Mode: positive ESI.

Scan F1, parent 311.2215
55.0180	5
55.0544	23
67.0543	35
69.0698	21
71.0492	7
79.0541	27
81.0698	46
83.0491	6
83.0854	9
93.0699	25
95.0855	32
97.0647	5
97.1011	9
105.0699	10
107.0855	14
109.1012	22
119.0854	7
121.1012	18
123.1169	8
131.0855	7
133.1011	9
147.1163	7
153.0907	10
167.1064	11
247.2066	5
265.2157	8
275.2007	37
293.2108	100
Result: Composition C18H31O4+; not identified further. Class: Fatty Acyls. Elutes at 374 s.
Fragment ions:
- m/z 55.0180 C3H3O+
- m/z 55.0544 C4H7+
- m/z 67.0543 C5H7+
- m/z 69.0698 C5H9+
- m/z 71.0492 C4H7O+
- m/z 79.0541 C6H7+
- m/z 81.0698 C6H9+
- m/z 83.0491 C5H7O+
- m/z 83.0854 C6H11+
- m/z 93.0699 C7H9+
- m/z 95.0855 C7H11+
- m/z 97.0647 C6H9O+
- m/z 97.1011 C7H13+
- m/z 105.0699 C8H9+
- m/z 107.0855 C8H11+
- m/z 109.1012 C8H13+
- m/z 119.0854 C9H11+ (loss of C9H20O4)
- m/z 121.1012 C9H13+ (loss of C9H18O4)
- m/z 123.1169 C9H15+ (loss of C9H16O4)
- m/z 131.0855 C10H11+ (loss of C8H20O4)
- m/z 133.1011 C10H13+ (loss of C8H18O4)
- m/z 147.1163 C11H15+ (loss of C7H16O4)
- m/z 153.0907 C9H13O2+ (loss of C9H18O2)
- m/z 167.1064 C10H15O2+ (loss of C8H16O2)
- m/z 265.2157 C17H29O2+ (loss of CH2O2)
- m/z 275.2007 C18H27O2+ (loss of 2 H2O)
- m/z 293.2108 C18H29O3+ (loss of H2O)

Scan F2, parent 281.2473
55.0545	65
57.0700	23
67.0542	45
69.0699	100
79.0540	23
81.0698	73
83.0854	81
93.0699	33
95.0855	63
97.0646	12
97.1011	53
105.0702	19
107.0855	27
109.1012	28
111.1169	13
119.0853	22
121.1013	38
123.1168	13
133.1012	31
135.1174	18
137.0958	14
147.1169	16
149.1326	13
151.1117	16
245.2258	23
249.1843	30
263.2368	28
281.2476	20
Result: Composition C18H33O2+; not identified further. Class: Fatty Acyls. Elutes at 374 s.
Fragment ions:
- m/z 55.0545 C4H7+
- m/z 57.0700 C4H9+
- m/z 67.0542 C5H7+
- m/z 69.0699 C5H9+
- m/z 79.0540 C6H7+
- m/z 81.0698 C6H9+
- m/z 83.0854 C6H11+ (loss of C12H22O2)
- m/z 93.0699 C7H9+ (loss of C11H24O2)
- m/z 95.0855 C7H11+ (loss of C11H22O2)
- m/z 97.0646 C6H9O+ (loss of C12H24O)
- m/z 97.1011 C7H13+ (loss of C11H20O2)
- m/z 105.0702 C8H9+ (loss of C10H24O2)
- m/z 107.0855 C8H11+ (loss of C10H22O2)
- m/z 109.1012 C8H13+ (loss of C10H20O2)
- m/z 111.1169 C8H15+ (loss of C10H18O2)
- m/z 119.0853 C9H11+ (loss of C9H22O2)
- m/z 121.1013 C9H13+ (loss of C9H20O2)
- m/z 123.1168 C9H15+ (loss of C9H18O2)
- m/z 133.1012 C10H13+ (loss of C8H20O2)
- m/z 135.1174 C10H15+ (loss of C8H18O2)
- m/z 137.0958 C9H13O+ (loss of C9H20O)
- m/z 147.1169 C11H15+ (loss of C7H18O2)
- m/z 149.1326 C11H17+ (loss of C7H16O2)
- m/z 151.1117 C10H15O+ (loss of C8H18O)
- m/z 245.2258 C18H29+ (loss of 2 H2O)
- m/z 263.2368 C18H31O+ (loss of H2O)
- m/z 281.2476 C18H33O2+ precursor

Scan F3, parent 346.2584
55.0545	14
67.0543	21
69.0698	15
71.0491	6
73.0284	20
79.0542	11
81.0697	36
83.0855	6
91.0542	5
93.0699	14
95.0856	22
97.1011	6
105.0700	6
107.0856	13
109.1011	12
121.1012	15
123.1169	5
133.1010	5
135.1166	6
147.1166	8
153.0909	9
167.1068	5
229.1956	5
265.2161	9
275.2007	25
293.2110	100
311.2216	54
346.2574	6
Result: Ion C18H36NO5+, likely [M+NH4]+ of C18H32O5; structure open. Class: Fatty Acyls. Elutes at 374 s.
Fragment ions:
- m/z 55.0545 C4H7+
- m/z 67.0543 C5H7+
- m/z 69.0698 C5H9+
- m/z 71.0491 C4H7O+
- m/z 73.0284 C3H5O2+
- m/z 79.0542 C6H7+
- m/z 81.0697 C6H9+
- m/z 83.0855 C6H11+
- m/z 91.0542 C7H7+
- m/z 93.0699 C7H9+
- m/z 95.0856 C7H11+
- m/z 97.1011 C7H13+
- m/z 105.0700 C8H9+
- m/z 107.0856 C8H11+
- m/z 109.1011 C8H13+
- m/z 121.1012 C9H13+
- m/z 123.1169 C9H15+
- m/z 133.1010 C10H13+
- m/z 135.1166 C10H15+
- m/z 147.1166 C11H15+ (loss of C7H21NO5)
- m/z 153.0909 C9H13O2+ (loss of C9H23NO3)
- m/z 167.1068 C10H15O2+ (loss of C8H21NO3)
- m/z 229.1956 C17H25+ (loss of CH11NO5)
- m/z 265.2161 C17H29O2+ (loss of CH7NO3)
- m/z 275.2007 C18H27O2+ (loss of H9NO3)
- m/z 293.2110 C18H29O3+ (loss of 2 H2O + NH3)
- m/z 311.2216 C18H31O4+ (loss of H2O + NH3)
- m/z 346.2574 C18H36NO5+ precursor

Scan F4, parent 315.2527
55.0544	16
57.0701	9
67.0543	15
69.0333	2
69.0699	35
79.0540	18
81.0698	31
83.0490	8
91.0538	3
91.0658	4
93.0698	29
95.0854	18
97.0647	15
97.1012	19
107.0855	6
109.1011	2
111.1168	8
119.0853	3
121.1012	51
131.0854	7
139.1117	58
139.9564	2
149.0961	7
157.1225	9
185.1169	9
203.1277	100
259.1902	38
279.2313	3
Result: [M+H]+, C18H34O4, CCCCOC(=O)CCCCCCCCC(=O)OCCCC, Dibutyl sebacate [level 2] No standard was run, so an isomer is possible. Class: Fatty Acyls. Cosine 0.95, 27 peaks. Elutes at 375 s.
Fragment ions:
- m/z 55.0544 C4H7+
- m/z 57.0701 C4H9+
- m/z 67.0543 C5H7+
- m/z 69.0333 C4H5O+
- m/z 69.0699 C5H9+
- m/z 79.0540 C6H7+
- m/z 81.0698 C6H9+
- m/z 83.0490 C5H7O+
- m/z 91.0538 C7H7+
- m/z 93.0698 C7H9+
- m/z 95.0854 C7H11+
- m/z 97.0647 C6H9O+
- m/z 97.1012 C7H13+
- m/z 107.0855 C8H11+
- m/z 109.1011 C8H13+
- m/z 111.1168 C8H15+
- m/z 119.0853 C9H11+ (loss of C9H24O4)
- m/z 121.1012 C9H13+ (loss of C9H22O4)
- m/z 131.0854 C10H11+ (loss of C8H24O4)
- m/z 139.1117 C9H15O+ (loss of C9H20O3)
- m/z 149.0961 C10H13O+ (loss of C8H22O3)
- m/z 157.1225 C9H17O2+ (loss of C9H18O2)
- m/z 185.1169 C10H17O3+ (loss of C8H18O)
- m/z 203.1277 C10H19O4+ (loss of C8H16)
- m/z 259.1902 C14H27O4+ (loss of C4H8)

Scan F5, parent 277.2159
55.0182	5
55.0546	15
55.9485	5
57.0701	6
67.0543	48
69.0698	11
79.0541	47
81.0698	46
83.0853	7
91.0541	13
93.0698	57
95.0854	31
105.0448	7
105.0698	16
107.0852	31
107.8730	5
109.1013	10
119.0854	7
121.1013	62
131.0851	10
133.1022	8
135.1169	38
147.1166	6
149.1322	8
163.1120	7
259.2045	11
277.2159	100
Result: Composition C18H29O2+; not identified further. Class: Fatty Acyls. Elutes at 375 s.
Fragment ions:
- m/z 55.0182 C3H3O+
- m/z 55.0546 C4H7+
- m/z 57.0701 C4H9+
- m/z 67.0543 C5H7+
- m/z 69.0698 C5H9+
- m/z 79.0541 C6H7+ (loss of C12H22O2)
- m/z 81.0698 C6H9+ (loss of C12H20O2)
- m/z 83.0853 C6H11+ (loss of C12H18O2)
- m/z 91.0541 C7H7+ (loss of C11H22O2)
- m/z 93.0698 C7H9+ (loss of C11H20O2)
- m/z 95.0854 C7H11+ (loss of C11H18O2)
- m/z 105.0698 C8H9+ (loss of C10H20O2)
- m/z 107.0852 C8H11+ (loss of C10H18O2)
- m/z 109.1013 C8H13+ (loss of C10H16O2)
- m/z 119.0854 C9H11+ (loss of C9H18O2)
- m/z 121.1013 C9H13+ (loss of C9H16O2)
- m/z 131.0851 C10H11+ (loss of C8H18O2)
- m/z 135.1169 C10H15+ (loss of C8H14O2)
- m/z 147.1166 C11H15+ (loss of C7H14O2)
- m/z 149.1322 C11H17+ (loss of C7H12O2)
- m/z 163.1120 C11H15O+ (loss of C7H14O)
- m/z 259.2045 C18H27O+ (loss of H2O)
- m/z 277.2159 C18H29O2+ precursor

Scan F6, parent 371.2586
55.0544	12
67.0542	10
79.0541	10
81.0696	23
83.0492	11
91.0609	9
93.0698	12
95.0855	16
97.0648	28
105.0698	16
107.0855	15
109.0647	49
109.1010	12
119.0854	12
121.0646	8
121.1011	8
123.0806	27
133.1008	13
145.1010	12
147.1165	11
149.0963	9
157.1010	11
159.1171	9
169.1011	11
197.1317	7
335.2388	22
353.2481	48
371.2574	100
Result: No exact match. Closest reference: Medrysone, CC(=O)C1CCC2C3CC(C)C4=CC(=O)CCC4(C)C3C(O)CC12C ([M+H]+ 345.2424), shifted by +26.0157 (+C2H2). (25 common, 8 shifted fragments) Ion C24H35O3+, neutral C24H34O3. Treat the relationship as a lead only. Elutes at 375 s.
Fragment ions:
- m/z 67.0542 C5H7+
- m/z 79.0541 C6H7+
- m/z 81.0696 C6H9+
- m/z 83.0492 C5H7O+
- m/z 93.0698 C7H9+
- m/z 95.0855 C7H11+
- m/z 97.0648 C6H9O+
- m/z 105.0698 C8H9+
- m/z 107.0855 C8H11+
- m/z 109.0647 C7H9O+
- m/z 109.1010 C8H13+
- m/z 119.0854 C9H11+
- m/z 121.0646 C8H9O+
- m/z 121.1011 C9H13+
- m/z 123.0806 C8H11O+
- m/z 133.1008 C10H13+
- m/z 145.1010 C11H13+
- m/z 147.1165 C11H15+
- m/z 149.0963 C10H13O+
- m/z 157.1010 C12H13+
- m/z 159.1171 C12H15+
- m/z 169.1011 C13H13+
- m/z 197.1317 C15H17+ (loss of C9H18O3)
- m/z 353.2481 C24H33O2+ (loss of H2O)
- m/z 371.2574 C24H35O3+ precursor

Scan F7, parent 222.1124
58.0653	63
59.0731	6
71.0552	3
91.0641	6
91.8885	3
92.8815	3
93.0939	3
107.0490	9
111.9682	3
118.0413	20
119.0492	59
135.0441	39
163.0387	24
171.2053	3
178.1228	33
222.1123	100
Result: Composition C12H16NO3+; not identified further. Elutes at 376 s.
Fragment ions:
- m/z 58.0653 C3H8N+ (loss of C9H8O3)
- m/z 107.0490 C7H7O+ (loss of C5H9NO2)
- m/z 118.0413 C8H6O+•
- m/z 119.0492 C8H7O+ (loss of C4H9NO2)
- m/z 135.0441 C8H7O2+ (loss of C4H9NO)
- m/z 163.0387 C9H7O3+ (loss of C3H9N)
- m/z 178.1228 C11H16NO+ (loss of CO2)
- m/z 222.1123 C12H16NO3+ precursor

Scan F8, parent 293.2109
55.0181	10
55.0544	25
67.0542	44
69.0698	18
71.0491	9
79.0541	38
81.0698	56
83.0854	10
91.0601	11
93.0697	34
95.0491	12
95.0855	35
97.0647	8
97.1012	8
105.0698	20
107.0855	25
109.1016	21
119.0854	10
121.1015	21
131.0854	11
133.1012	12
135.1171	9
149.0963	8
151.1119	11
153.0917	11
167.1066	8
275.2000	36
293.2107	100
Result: Composition C18H29O3+; not identified further. Class: Fatty Acyls. Possibly formed in the source. Elutes at 377 s.
Fragment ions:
- m/z 55.0181 C3H3O+
- m/z 55.0544 C4H7+
- m/z 67.0542 C5H7+
- m/z 69.0698 C5H9+
- m/z 71.0491 C4H7O+
- m/z 79.0541 C6H7+
- m/z 81.0698 C6H9+
- m/z 83.0854 C6H11+
- m/z 93.0697 C7H9+
- m/z 95.0491 C6H7O+ (loss of C12H22O2)
- m/z 95.0855 C7H11+ (loss of C11H18O3)
- m/z 97.0647 C6H9O+ (loss of C12H20O2)
- m/z 97.1012 C7H13+ (loss of C11H16O3)
- m/z 105.0698 C8H9+ (loss of C10H20O3)
- m/z 107.0855 C8H11+ (loss of C10H18O3)
- m/z 109.1016 C8H13+ (loss of C10H16O3)
- m/z 119.0854 C9H11+ (loss of C9H18O3)
- m/z 121.1015 C9H13+ (loss of C9H16O3)
- m/z 131.0854 C10H11+ (loss of C8H18O3)
- m/z 133.1012 C10H13+ (loss of C8H16O3)
- m/z 135.1171 C10H15+ (loss of C8H14O3)
- m/z 149.0963 C10H13O+ (loss of C8H16O2)
- m/z 151.1119 C10H15O+ (loss of C8H14O2)
- m/z 153.0917 C9H13O2+ (loss of C9H16O)
- m/z 167.1066 C10H15O2+ (loss of C8H14O)
- m/z 275.2000 C18H27O2+ (loss of H2O)
- m/z 293.2107 C18H29O3+ precursor

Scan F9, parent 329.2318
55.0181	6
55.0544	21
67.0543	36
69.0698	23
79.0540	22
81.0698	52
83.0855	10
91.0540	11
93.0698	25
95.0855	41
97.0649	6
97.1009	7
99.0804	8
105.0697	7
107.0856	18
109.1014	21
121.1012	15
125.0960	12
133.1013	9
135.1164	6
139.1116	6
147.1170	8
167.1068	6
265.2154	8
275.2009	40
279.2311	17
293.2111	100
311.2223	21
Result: Composition C18H33O5+; not identified further. Class: Fatty Acyls. Elutes at 377 s.
Fragment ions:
- m/z 55.0181 C3H3O+
- m/z 55.0544 C4H7+
- m/z 67.0543 C5H7+
- m/z 69.0698 C5H9+
- m/z 79.0540 C6H7+
- m/z 81.0698 C6H9+
- m/z 83.0855 C6H11+
- m/z 91.0540 C7H7+
- m/z 93.0698 C7H9+
- m/z 95.0855 C7H11+
- m/z 97.0649 C6H9O+
- m/z 97.1009 C7H13+
- m/z 99.0804 C6H11O+
- m/z 105.0697 C8H9+
- m/z 107.0856 C8H11+
- m/z 109.1014 C8H13+
- m/z 121.1012 C9H13+
- m/z 125.0960 C8H13O+
- m/z 133.1013 C10H13+ (loss of C8H20O5)
- m/z 135.1164 C10H15+ (loss of C8H18O5)
- m/z 139.1116 C9H15O+ (loss of C9H18O4)
- m/z 147.1170 C11H15+ (loss of C7H18O5)
- m/z 167.1068 C10H15O2+ (loss of C8H18O3)
- m/z 265.2154 C17H29O2+ (loss of CH2O2 + H2O)
- m/z 275.2009 C18H27O2+ (loss of 3 H2O)
- m/z 293.2111 C18H29O3+ (loss of 2 H2O)
- m/z 311.2223 C18H31O4+ (loss of H2O)

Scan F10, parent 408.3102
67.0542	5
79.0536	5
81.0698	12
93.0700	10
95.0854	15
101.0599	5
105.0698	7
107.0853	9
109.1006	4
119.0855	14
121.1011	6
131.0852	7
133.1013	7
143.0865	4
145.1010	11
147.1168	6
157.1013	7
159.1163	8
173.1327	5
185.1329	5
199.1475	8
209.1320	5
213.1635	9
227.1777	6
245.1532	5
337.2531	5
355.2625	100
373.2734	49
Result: Composition C24H42NO4+; not identified further. Class: Steroids and steroid derivatives. Elutes at 377 s.
Fragment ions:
- m/z 67.0542 C5H7+
- m/z 79.0536 C6H7+
- m/z 81.0698 C6H9+
- m/z 93.0700 C7H9+
- m/z 95.0854 C7H11+
- m/z 101.0599 C5H9O2+
- m/z 105.0698 C8H9+
- m/z 107.0853 C8H11+
- m/z 109.1006 C8H13+
- m/z 119.0855 C9H11+
- m/z 121.1011 C9H13+
- m/z 131.0852 C10H11+
- m/z 133.1013 C10H13+
- m/z 145.1010 C11H13+
- m/z 147.1168 C11H15+
- m/z 157.1013 C12H13+
- m/z 159.1163 C12H15+
- m/z 173.1327 C13H17+
- m/z 185.1329 C14H17+
- m/z 199.1475 C15H19+
- m/z 209.1320 C16H17+ (loss of C8H25NO4)
- m/z 213.1635 C16H21+ (loss of C8H21NO4)
- m/z 337.2531 C24H33O+ (loss of H9NO3)
- m/z 355.2625 C24H35O2+ (loss of 2 H2O + NH3)
- m/z 373.2734 C24H37O3+ (loss of H2O + NH3)
Structure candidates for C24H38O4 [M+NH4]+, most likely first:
- Apocholic acid, CC(CCC(=O)O)C1CCC2=C3CCC4CC(O)CCC4(C)C3CC(O)C21C, p=0.37
- 7alpha-hydroxy-3-oxo-5beta-cholan-24-oate, CC(CCC(=O)O)C1CCC2C3C(O)CC4CC(=O)CCC4(C)C3CCC12C, p=0.07
- something else, p=0.56

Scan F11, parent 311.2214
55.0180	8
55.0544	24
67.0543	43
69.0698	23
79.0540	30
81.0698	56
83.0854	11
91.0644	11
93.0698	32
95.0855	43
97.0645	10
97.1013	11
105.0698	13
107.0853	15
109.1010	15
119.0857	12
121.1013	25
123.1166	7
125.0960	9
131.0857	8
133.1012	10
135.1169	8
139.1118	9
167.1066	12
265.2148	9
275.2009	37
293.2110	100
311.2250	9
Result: Composition C18H31O4+; not identified further. Elutes at 377 s.
Fragment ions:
- m/z 55.0180 C3H3O+
- m/z 55.0544 C4H7+
- m/z 67.0543 C5H7+
- m/z 69.0698 C5H9+
- m/z 79.0540 C6H7+
- m/z 81.0698 C6H9+
- m/z 83.0854 C6H11+
- m/z 93.0698 C7H9+
- m/z 95.0855 C7H11+
- m/z 97.0645 C6H9O+
- m/z 97.1013 C7H13+
- m/z 105.0698 C8H9+
- m/z 107.0853 C8H11+
- m/z 109.1010 C8H13+
- m/z 119.0857 C9H11+ (loss of C9H20O4)
- m/z 121.1013 C9H13+ (loss of C9H18O4)
- m/z 123.1166 C9H15+ (loss of C9H16O4)
- m/z 125.0960 C8H13O+ (loss of C10H18O3)
- m/z 131.0857 C10H11+ (loss of C8H20O4)
- m/z 133.1012 C10H13+ (loss of C8H18O4)
- m/z 135.1169 C10H15+ (loss of C8H16O4)
- m/z 139.1118 C9H15O+ (loss of C9H16O3)
- m/z 167.1066 C10H15O2+ (loss of C8H16O2)
- m/z 275.2009 C18H27O2+ (loss of 2 H2O)
- m/z 293.2110 C18H29O3+ (loss of H2O)
- m/z 311.2250 C18H31O4+ precursor

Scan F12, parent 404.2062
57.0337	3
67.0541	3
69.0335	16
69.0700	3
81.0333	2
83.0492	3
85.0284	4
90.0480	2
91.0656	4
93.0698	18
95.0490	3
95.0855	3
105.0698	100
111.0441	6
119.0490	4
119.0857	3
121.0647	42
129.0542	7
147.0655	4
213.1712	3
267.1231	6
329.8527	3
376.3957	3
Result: Ion C22H30NO6+, likely [M+NH4]+ of C22H26O6; structure open. Elutes at 377 s.
Fragment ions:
- m/z 69.0335 C4H5O+
- m/z 85.0284 C4H5O2+
- m/z 93.0698 C7H9+
- m/z 105.0698 C8H9+
- m/z 111.0441 C6H7O2+
- m/z 119.0490 C8H7O+
- m/z 121.0647 C8H9O+
- m/z 129.0542 C6H9O3+
- m/z 147.0655 C6H11O4+
- m/z 267.1231 C14H19O5+ (loss of C8H11NO)
Structure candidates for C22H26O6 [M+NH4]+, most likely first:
- Cc1ccc(C2OC3COC(c4ccc(C)cc4)OC3C(C(O)CO)O2)cc1, p=0.47
- Cc1ccc(C2OCC(C(O)C(O)C3COC(c4ccc(C)cc4)O3)O2)cc1, p=0.09
- Cc1ccccc1C1OC2COC(c3ccccc3C)OC2C(C(O)CO)O1, p=0.04
- Cc1ccc(C2OCC(C3OC(c4ccc(C)cc4)OC3C(O)CO)O2)cc1, p=0.03
- something else, p=0.37

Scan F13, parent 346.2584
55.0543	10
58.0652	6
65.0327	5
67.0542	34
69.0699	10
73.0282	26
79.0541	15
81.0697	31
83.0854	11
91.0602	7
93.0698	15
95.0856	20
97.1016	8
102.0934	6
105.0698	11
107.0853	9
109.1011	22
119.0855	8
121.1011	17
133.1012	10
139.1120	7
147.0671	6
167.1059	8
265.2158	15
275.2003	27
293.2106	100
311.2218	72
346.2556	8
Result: Composition C18H36NO5+; not identified further. Class: Fatty Acyls. Elutes at 378 s.
Fragment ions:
- m/z 55.0543 C4H7+
- m/z 67.0542 C5H7+
- m/z 69.0699 C5H9+
- m/z 73.0282 C3H5O2+
- m/z 79.0541 C6H7+
- m/z 81.0697 C6H9+
- m/z 83.0854 C6H11+
- m/z 93.0698 C7H9+
- m/z 95.0856 C7H11+
- m/z 97.1016 C7H13+
- m/z 105.0698 C8H9+
- m/z 107.0853 C8H11+
- m/z 109.1011 C8H13+
- m/z 119.0855 C9H11+
- m/z 121.1011 C9H13+
- m/z 133.1012 C10H13+
- m/z 139.1120 C9H15O+
- m/z 167.1059 C10H15O2+ (loss of C8H21NO3)
- m/z 265.2158 C17H29O2+ (loss of CH7NO3)
- m/z 275.2003 C18H27O2+ (loss of H9NO3)
- m/z 293.2106 C18H29O3+ (loss of 2 H2O + NH3)
- m/z 311.2218 C18H31O4+ (loss of H2O + NH3)
- m/z 346.2556 C18H36NO5+ precursor

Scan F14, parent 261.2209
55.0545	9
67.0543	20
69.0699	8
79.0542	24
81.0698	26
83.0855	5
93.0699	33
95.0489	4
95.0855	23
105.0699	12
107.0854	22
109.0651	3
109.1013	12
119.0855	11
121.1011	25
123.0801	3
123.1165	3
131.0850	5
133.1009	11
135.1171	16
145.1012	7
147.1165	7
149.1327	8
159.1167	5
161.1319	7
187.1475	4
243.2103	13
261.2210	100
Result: Composition C18H29O+; not identified further. Elutes at 379 s.
Fragment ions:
- m/z 55.0545 C4H7+
- m/z 67.0543 C5H7+ (loss of C13H22O)
- m/z 69.0699 C5H9+ (loss of C13H20O)
- m/z 79.0542 C6H7+ (loss of C12H22O)
- m/z 81.0698 C6H9+ (loss of C12H20O)
- m/z 83.0855 C6H11+ (loss of C12H18O)
- m/z 93.0699 C7H9+ (loss of C11H20O)
- m/z 95.0489 C6H7O+ (loss of C12H22)
- m/z 95.0855 C7H11+ (loss of C11H18O)
- m/z 105.0699 C8H9+ (loss of C10H20O)
- m/z 107.0854 C8H11+ (loss of C10H18O)
- m/z 109.0651 C7H9O+ (loss of C11H20)
- m/z 109.1013 C8H13+ (loss of C10H16O)
- m/z 119.0855 C9H11+ (loss of C9H18O)
- m/z 121.1011 C9H13+ (loss of C9H16O)
- m/z 123.0801 C8H11O+ (loss of C10H18)
- m/z 123.1165 C9H15+ (loss of C9H14O)
- m/z 131.0850 C10H11+ (loss of C8H18O)
- m/z 133.1009 C10H13+ (loss of C8H16O)
- m/z 135.1171 C10H15+ (loss of C8H14O)
- m/z 145.1012 C11H13+ (loss of C7H16O)
- m/z 147.1165 C11H15+ (loss of C7H14O)
- m/z 149.1327 C11H17+ (loss of C7H12O)
- m/z 159.1167 C12H15+ (loss of C6H14O)
- m/z 161.1319 C12H17+ (loss of C6H12O)
- m/z 187.1475 C14H19+ (loss of C4H10O)
- m/z 243.2103 C18H27+ (loss of H2O)
- m/z 261.2210 C18H29O+ precursor

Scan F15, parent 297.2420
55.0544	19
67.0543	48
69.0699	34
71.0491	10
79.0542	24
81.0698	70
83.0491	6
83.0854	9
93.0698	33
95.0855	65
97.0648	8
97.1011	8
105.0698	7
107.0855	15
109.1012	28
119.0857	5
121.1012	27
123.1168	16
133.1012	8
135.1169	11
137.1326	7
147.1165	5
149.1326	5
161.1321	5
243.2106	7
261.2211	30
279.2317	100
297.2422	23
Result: Composition C18H33O3+; not identified further. Elutes at 379 s.
Fragment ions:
- m/z 55.0544 C4H7+
- m/z 67.0543 C5H7+
- m/z 69.0699 C5H9+
- m/z 71.0491 C4H7O+
- m/z 79.0542 C6H7+
- m/z 81.0698 C6H9+
- m/z 83.0491 C5H7O+
- m/z 83.0854 C6H11+
- m/z 93.0698 C7H9+
- m/z 95.0855 C7H11+
- m/z 97.0648 C6H9O+
- m/z 97.1011 C7H13+
- m/z 105.0698 C8H9+ (loss of C10H24O3)
- m/z 107.0855 C8H11+ (loss of C10H22O3)
- m/z 109.1012 C8H13+ (loss of C10H20O3)
- m/z 119.0857 C9H11+ (loss of C9H22O3)
- m/z 121.1012 C9H13+ (loss of C9H20O3)
- m/z 123.1168 C9H15+ (loss of C9H18O3)
- m/z 133.1012 C10H13+ (loss of C8H20O3)
- m/z 135.1169 C10H15+ (loss of C8H18O3)
- m/z 137.1326 C10H17+ (loss of C8H16O3)
- m/z 147.1165 C11H15+ (loss of C7H18O3)
- m/z 149.1326 C11H17+ (loss of C7H16O3)
- m/z 161.1321 C12H17+ (loss of C6H16O3)
- m/z 243.2106 C18H27+ (loss of 3 H2O)
- m/z 261.2211 C18H29O+ (loss of 2 H2O)
- m/z 279.2317 C18H31O2+ (loss of H2O)
- m/z 297.2422 C18H33O3+ precursor

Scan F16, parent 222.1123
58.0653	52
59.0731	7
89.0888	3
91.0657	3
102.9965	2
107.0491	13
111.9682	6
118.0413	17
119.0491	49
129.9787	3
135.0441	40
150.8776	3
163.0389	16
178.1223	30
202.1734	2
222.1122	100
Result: Composition C12H16NO3+; not identified further. Elutes at 380 s.
Fragment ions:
- m/z 58.0653 C3H8N+ (loss of C9H8O3)
- m/z 107.0491 C7H7O+ (loss of C5H9NO2)
- m/z 118.0413 C8H6O+•
- m/z 119.0491 C8H7O+ (loss of C4H9NO2)
- m/z 135.0441 C8H7O2+ (loss of C4H9NO)
- m/z 163.0389 C9H7O3+ (loss of C3H9N)
- m/z 178.1223 C11H16NO+ (loss of CO2)
- m/z 222.1122 C12H16NO3+ precursor

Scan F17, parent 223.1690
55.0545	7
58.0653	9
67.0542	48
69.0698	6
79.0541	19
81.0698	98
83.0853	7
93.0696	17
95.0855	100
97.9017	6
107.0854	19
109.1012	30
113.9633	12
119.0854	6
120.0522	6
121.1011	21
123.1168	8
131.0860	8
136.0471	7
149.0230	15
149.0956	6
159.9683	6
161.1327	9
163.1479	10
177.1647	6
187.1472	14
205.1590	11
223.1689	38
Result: Composition C14H23O2+; not identified further. Elutes at 381 s.
Fragment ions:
- m/z 55.0545 C4H7+ (loss of C10H16O2)
- m/z 67.0542 C5H7+ (loss of C9H16O2)
- m/z 69.0698 C5H9+ (loss of C9H14O2)
- m/z 79.0541 C6H7+ (loss of C8H16O2)
- m/z 81.0698 C6H9+ (loss of C8H14O2)
- m/z 83.0853 C6H11+ (loss of C8H12O2)
- m/z 93.0696 C7H9+ (loss of C7H14O2)
- m/z 95.0855 C7H11+ (loss of C7H12O2)
- m/z 107.0854 C8H11+ (loss of C6H12O2)
- m/z 109.1012 C8H13+ (loss of C6H10O2)
- m/z 119.0854 C9H11+ (loss of C5H12O2)
- m/z 121.1011 C9H13+ (loss of C5H10O2)
- m/z 123.1168 C9H15+ (loss of C5H8O2)
- m/z 149.0956 C10H13O+ (loss of C4H10O)
- m/z 161.1327 C12H17+ (loss of C2H6O2)
- m/z 163.1479 C12H19+ (loss of C2H4O2)
- m/z 187.1472 C14H19+ (loss of 2 H2O)
- m/z 205.1590 C14H21O+ (loss of H2O)
- m/z 223.1689 C14H23O2+ precursor

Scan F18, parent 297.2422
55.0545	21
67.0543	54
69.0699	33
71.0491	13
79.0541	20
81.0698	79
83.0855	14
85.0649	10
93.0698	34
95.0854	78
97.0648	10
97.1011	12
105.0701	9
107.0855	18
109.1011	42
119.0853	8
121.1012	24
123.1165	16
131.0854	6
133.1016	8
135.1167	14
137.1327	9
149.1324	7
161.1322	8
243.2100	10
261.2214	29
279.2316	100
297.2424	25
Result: Composition C18H33O3+; not identified further. Elutes at 383 s.
Fragment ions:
- m/z 55.0545 C4H7+
- m/z 67.0543 C5H7+
- m/z 69.0699 C5H9+
- m/z 71.0491 C4H7O+
- m/z 79.0541 C6H7+
- m/z 81.0698 C6H9+
- m/z 83.0855 C6H11+
- m/z 85.0649 C5H9O+
- m/z 93.0698 C7H9+
- m/z 95.0854 C7H11+
- m/z 97.0648 C6H9O+
- m/z 97.1011 C7H13+
- m/z 105.0701 C8H9+ (loss of C10H24O3)
- m/z 107.0855 C8H11+ (loss of C10H22O3)
- m/z 109.1011 C8H13+ (loss of C10H20O3)
- m/z 119.0853 C9H11+ (loss of C9H22O3)
- m/z 121.1012 C9H13+ (loss of C9H20O3)
- m/z 123.1165 C9H15+ (loss of C9H18O3)
- m/z 131.0854 C10H11+ (loss of C8H22O3)
- m/z 133.1016 C10H13+ (loss of C8H20O3)
- m/z 135.1167 C10H15+ (loss of C8H18O3)
- m/z 137.1327 C10H17+ (loss of C8H16O3)
- m/z 149.1324 C11H17+ (loss of C7H16O3)
- m/z 161.1322 C12H17+ (loss of C6H16O3)
- m/z 243.2100 C18H27+ (loss of 3 H2O)
- m/z 261.2214 C18H29O+ (loss of 2 H2O)
- m/z 279.2316 C18H31O2+ (loss of H2O)
- m/z 297.2424 C18H33O3+ precursor

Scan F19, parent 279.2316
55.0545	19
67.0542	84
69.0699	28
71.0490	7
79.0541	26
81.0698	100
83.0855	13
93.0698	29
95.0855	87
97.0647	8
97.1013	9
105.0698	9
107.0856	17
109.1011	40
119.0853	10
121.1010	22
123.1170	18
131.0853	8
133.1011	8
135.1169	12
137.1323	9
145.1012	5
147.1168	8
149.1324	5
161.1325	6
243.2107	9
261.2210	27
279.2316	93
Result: Composition C18H31O2+; not identified further. Class: Fatty Acyls. Elutes at 383 s.
Fragment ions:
- m/z 55.0545 C4H7+
- m/z 67.0542 C5H7+
- m/z 69.0699 C5H9+
- m/z 71.0490 C4H7O+
- m/z 79.0541 C6H7+
- m/z 81.0698 C6H9+ (loss of C12H22O2)
- m/z 83.0855 C6H11+ (loss of C12H20O2)
- m/z 93.0698 C7H9+ (loss of C11H22O2)
- m/z 95.0855 C7H11+ (loss of C11H20O2)
- m/z 97.0647 C6H9O+ (loss of C12H22O)
- m/z 97.1013 C7H13+ (loss of C11H18O2)
- m/z 105.0698 C8H9+ (loss of C10H22O2)
- m/z 107.0856 C8H11+ (loss of C10H20O2)
- m/z 109.1011 C8H13+ (loss of C10H18O2)
- m/z 119.0853 C9H11+ (loss of C9H20O2)
- m/z 121.1010 C9H13+ (loss of C9H18O2)
- m/z 123.1170 C9H15+ (loss of C9H16O2)
- m/z 131.0853 C10H11+ (loss of C8H20O2)
- m/z 133.1011 C10H13+ (loss of C8H18O2)
- m/z 135.1169 C10H15+ (loss of C8H16O2)
- m/z 137.1323 C10H17+ (loss of C8H14O2)
- m/z 145.1012 C11H13+ (loss of C7H18O2)
- m/z 147.1168 C11H15+ (loss of C7H16O2)
- m/z 149.1324 C11H17+ (loss of C7H14O2)
- m/z 161.1325 C12H17+ (loss of C6H14O2)
- m/z 243.2107 C18H27+ (loss of 2 H2O)
- m/z 261.2210 C18H29O+ (loss of H2O)
- m/z 279.2316 C18H31O2+ precursor

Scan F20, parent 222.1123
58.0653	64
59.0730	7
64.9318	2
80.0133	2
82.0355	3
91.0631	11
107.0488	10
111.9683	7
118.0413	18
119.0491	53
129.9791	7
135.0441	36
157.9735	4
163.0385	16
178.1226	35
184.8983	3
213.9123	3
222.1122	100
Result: Composition C12H16NO3+; not identified further. Elutes at 384 s.
Fragment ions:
- m/z 58.0653 C3H8N+ (loss of C9H8O3)
- m/z 107.0488 C7H7O+ (loss of C5H9NO2)
- m/z 118.0413 C8H6O+•
- m/z 119.0491 C8H7O+ (loss of C4H9NO2)
- m/z 135.0441 C8H7O2+ (loss of C4H9NO)
- m/z 163.0385 C9H7O3+ (loss of C3H9N)
- m/z 178.1226 C11H16NO+ (loss of CO2)
- m/z 222.1122 C12H16NO3+ precursor

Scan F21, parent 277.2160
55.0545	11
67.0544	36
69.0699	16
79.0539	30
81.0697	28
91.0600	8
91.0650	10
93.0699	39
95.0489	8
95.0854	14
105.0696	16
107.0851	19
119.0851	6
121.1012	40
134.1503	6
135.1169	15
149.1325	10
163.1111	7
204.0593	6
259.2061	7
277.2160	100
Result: Composition C18H29O2+; not identified further. Class: Fatty Acyls. Elutes at 385 s.
Fragment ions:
- m/z 55.0545 C4H7+
- m/z 67.0544 C5H7+
- m/z 69.0699 C5H9+
- m/z 79.0539 C6H7+ (loss of C12H22O2)
- m/z 81.0697 C6H9+ (loss of C12H20O2)
- m/z 93.0699 C7H9+ (loss of C11H20O2)
- m/z 95.0489 C6H7O+ (loss of C12H22O)
- m/z 95.0854 C7H11+ (loss of C11H18O2)
- m/z 105.0696 C8H9+ (loss of C10H20O2)
- m/z 107.0851 C8H11+ (loss of C10H18O2)
- m/z 119.0851 C9H11+ (loss of C9H18O2)
- m/z 121.1012 C9H13+ (loss of C9H16O2)
- m/z 135.1169 C10H15+ (loss of C8H14O2)
- m/z 149.1325 C11H17+ (loss of C7H12O2)
- m/z 163.1111 C11H15O+ (loss of C7H14O)
- m/z 259.2061 C18H27O+ (loss of H2O)
- m/z 277.2160 C18H29O2+ precursor

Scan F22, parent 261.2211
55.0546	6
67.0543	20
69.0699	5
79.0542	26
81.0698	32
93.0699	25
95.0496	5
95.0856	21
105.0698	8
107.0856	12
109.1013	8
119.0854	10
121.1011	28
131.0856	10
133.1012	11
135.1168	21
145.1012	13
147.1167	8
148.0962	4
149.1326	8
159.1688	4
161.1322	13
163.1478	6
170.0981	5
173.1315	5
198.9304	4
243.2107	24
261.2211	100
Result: Composition C18H29O+; not identified further. Elutes at 386 s.
Fragment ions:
- m/z 55.0546 C4H7+
- m/z 67.0543 C5H7+ (loss of C13H22O)
- m/z 69.0699 C5H9+ (loss of C13H20O)
- m/z 79.0542 C6H7+ (loss of C12H22O)
- m/z 81.0698 C6H9+ (loss of C12H20O)
- m/z 93.0699 C7H9+ (loss of C11H20O)
- m/z 95.0496 C6H7O+ (loss of C12H22)
- m/z 95.0856 C7H11+ (loss of C11H18O)
- m/z 105.0698 C8H9+ (loss of C10H20O)
- m/z 107.0856 C8H11+ (loss of C10H18O)
- m/z 109.1013 C8H13+ (loss of C10H16O)
- m/z 119.0854 C9H11+ (loss of C9H18O)
- m/z 121.1011 C9H13+ (loss of C9H16O)
- m/z 131.0856 C10H11+ (loss of C8H18O)
- m/z 133.1012 C10H13+ (loss of C8H16O)
- m/z 135.1168 C10H15+ (loss of C8H14O)
- m/z 145.1012 C11H13+ (loss of C7H16O)
- m/z 147.1167 C11H15+ (loss of C7H14O)
- m/z 149.1326 C11H17+ (loss of C7H12O)
- m/z 161.1322 C12H17+ (loss of C6H12O)
- m/z 163.1478 C12H19+ (loss of C6H10O)
- m/z 173.1315 C13H17+ (loss of C5H12O)
- m/z 243.2107 C18H27+ (loss of H2O)
- m/z 261.2211 C18H29O+ precursor

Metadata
Organism or sample type: Mus musculus
MS platform: Q Exactive
Run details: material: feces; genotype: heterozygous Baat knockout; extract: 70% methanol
Dataset: BAAT knockout mouse metabolome
